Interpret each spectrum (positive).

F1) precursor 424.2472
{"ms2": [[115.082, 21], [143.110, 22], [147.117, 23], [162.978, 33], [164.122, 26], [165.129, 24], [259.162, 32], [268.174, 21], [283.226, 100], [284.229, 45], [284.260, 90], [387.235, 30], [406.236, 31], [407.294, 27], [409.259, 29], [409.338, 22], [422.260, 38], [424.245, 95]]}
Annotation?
[M+H]+ of LPE 14:1, C19H38NO7P (rule-based lipid annotation). Eluted at 299 s.
Peak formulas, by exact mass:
- 424.245 = C19H39NO7P+ (precursor)
- 406.236 = C19H37NO6P+ loss of H2O
- 283.226 = C17H31O3+
- 162.978 = C4H4O5P+
- 147.117 = C11H15+

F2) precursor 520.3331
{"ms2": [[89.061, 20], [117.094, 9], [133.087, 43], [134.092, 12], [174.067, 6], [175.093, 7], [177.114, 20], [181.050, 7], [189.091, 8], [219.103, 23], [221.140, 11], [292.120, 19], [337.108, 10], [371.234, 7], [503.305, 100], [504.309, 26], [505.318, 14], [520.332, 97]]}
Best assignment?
Composition C22H50NO12+; not identified further. Estimated probability 1.00. Eluted at 166 s.
Peak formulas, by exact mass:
- 520.332 = C22H50NO12+ (precursor)
- 503.305 = C22H47O12+ loss of NH3
- 221.140 = C13H19NO2+•
- 219.103 = C16H13N+•
- 189.091 = C12H13O2+
- 181.050 = C9H9O4+
- 177.114 = C11H15NO+•

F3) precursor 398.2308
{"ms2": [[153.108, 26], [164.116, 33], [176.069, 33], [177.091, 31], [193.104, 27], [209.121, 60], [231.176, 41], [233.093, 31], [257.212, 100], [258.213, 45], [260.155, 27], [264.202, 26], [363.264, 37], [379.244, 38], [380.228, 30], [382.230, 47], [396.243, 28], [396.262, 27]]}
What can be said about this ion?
lysophosphatidylethanolamine; LPE 12:0; C17H36NO7P; [M+H]+. The spectrum gives chain length, not branching or attachment site. Eluted at 288 s.
Peak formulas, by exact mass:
- 177.091 = C11H13O2+
- 176.069 = C10H10NO2+

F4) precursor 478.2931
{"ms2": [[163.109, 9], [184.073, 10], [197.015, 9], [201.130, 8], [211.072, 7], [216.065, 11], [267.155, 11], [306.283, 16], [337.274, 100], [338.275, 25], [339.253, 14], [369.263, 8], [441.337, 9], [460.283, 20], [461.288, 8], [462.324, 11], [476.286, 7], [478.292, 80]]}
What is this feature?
Composition C23H45NO7P+; not identified further. Estimated probability 0.97. Eluted at 343 s.
Peak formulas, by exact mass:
- 478.292 = C23H45NO7P+ (precursor)
- 460.283 = C23H43NO6P+ loss of H2O
- 339.253 = C20H35O4+
- 337.274 = C21H37O3+
- 216.065 = C12H10NO3+
- 211.072 = C7H16O5P+
- 184.073 = C5H15NO4P+

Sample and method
Source: Homo sapiens
Acquired on: maXis
Preparation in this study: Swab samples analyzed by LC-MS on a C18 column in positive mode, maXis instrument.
Sample metadata: method: C18 column, positive mode, maXis; material: swab, mouth
Dataset: Surferbiome London
Keywords: surferbiome, american gut
MassIVE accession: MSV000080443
